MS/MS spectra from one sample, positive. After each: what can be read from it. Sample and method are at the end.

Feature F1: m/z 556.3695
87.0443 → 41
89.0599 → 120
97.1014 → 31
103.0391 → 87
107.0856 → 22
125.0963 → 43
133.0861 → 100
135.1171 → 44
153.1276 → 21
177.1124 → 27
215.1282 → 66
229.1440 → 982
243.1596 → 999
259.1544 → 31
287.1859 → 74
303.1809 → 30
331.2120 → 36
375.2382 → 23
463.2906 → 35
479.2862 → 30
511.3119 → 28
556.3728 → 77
C26H54NO11+; most likely C26H50O11 as [M+NH4]+. No structure assigned. Estimated probability 0.98. Eluted at 474 s.
Peak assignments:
  87.0443 C4H7O2+
  89.0599 C4H9O2+
  103.0391 C4H7O3+
  125.0963 C8H13O+
  135.1171 C10H15+
  215.1282 C11H19O4+
  229.1440 C12H21O4+
  243.1596 C13H23O4+
  287.1859 C15H27O5+
  556.3728 C26H54NO11+ (precursor)

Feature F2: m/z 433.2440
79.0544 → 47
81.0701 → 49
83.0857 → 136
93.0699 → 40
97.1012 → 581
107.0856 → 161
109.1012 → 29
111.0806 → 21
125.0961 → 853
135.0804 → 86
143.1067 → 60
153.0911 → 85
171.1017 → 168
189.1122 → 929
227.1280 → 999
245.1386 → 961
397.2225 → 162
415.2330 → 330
Best ion formula, uncertain: C21H37O9+. Eluted at 472 s.
Peak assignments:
  79.0544 C6H7+
  81.0701 C6H9+
  83.0857 C6H11+
  93.0699 C7H9+
  97.1012 C7H13+
  107.0856 C8H11+
  125.0961 C8H13O+
  135.0804 C9H11O+
  143.1067 C8H15O2+
  153.0911 C9H13O2+
  171.1017 C9H15O3+
  189.1122 C9H17O4+
  227.1280 C12H19O4+
  245.1386 C12H21O5+
  397.2225 C21H33O7+
  415.2330 C21H35O8+

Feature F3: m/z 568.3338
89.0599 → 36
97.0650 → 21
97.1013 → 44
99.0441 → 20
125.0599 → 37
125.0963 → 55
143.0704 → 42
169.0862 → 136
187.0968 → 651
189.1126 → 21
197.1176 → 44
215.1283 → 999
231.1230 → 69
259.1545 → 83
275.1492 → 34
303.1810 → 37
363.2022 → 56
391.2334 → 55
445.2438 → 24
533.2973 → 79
C26H50NO12+; most likely C26H46O12 as [M+NH4]+. No structure assigned. Estimated probability 0.97. Eluted at 478 s.
Peak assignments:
  97.1013 C7H13+
  125.0963 C8H13O+
  143.0704 C7H11O3+
  169.0862 C9H13O3+
  187.0968 C9H15O4+
  197.1176 C11H17O3+
  215.1283 C11H19O4+
  231.1230 C11H19O5+
  259.1545 C13H23O5+
  363.2022 C17H31O8+
  391.2334 C19H35O8+
  533.2973 C26H45O11+
Structure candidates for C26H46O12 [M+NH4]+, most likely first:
  O=C(O)CCCCCCCC(=O)OCCOCCOCCOCCOCCOC(=O)CCCCCC(=O)O (in silico) 0.10
  none of these 0.90

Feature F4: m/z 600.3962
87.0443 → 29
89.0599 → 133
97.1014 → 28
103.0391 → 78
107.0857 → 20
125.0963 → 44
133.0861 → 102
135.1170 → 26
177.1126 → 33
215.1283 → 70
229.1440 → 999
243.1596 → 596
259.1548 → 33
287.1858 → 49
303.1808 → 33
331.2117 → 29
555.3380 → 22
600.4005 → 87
C28H58NO12+; most likely C28H54O12 as [M+NH4]+. No structure assigned. Estimated probability 0.95. Eluted at 477 s.
Peak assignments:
  89.0599 C4H9O2+
  103.0391 C4H7O3+
  125.0963 C8H13O+
  215.1283 C11H19O4+
  229.1440 C12H21O4+
  243.1596 C13H23O4+
  287.1858 C15H27O5+
  600.4005 C28H58NO12+ (precursor)

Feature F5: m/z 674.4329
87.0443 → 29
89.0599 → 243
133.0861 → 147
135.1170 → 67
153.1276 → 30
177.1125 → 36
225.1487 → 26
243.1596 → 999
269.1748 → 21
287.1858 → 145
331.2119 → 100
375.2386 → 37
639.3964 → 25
C31H64NO14+; most likely C31H60O14 as [M+NH4]+. No structure assigned. Estimated probability 0.91. Eluted at 475 s.
Peak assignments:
  89.0599 C4H9O2+
  135.1170 C10H15+
  243.1596 C13H23O4+
  287.1858 C15H27O5+
  331.2119 C17H31O6+
Structure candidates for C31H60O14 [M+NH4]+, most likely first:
  O=C(O)CCCCCCCCCC(=O)OCCOCCOCCOCCOCCOCCOCCOCCOCCOCCO (in silico) 0.09
  O=C(CCCCCCCCCC(=O)OCCOCCOCCOCCOCCOCCO)OCCOCCOCCOCCO (in silico) 0.03
  none of these 0.88

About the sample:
Source given for the study: environmental samples
Mass spectrometer: Q Exactive
Material: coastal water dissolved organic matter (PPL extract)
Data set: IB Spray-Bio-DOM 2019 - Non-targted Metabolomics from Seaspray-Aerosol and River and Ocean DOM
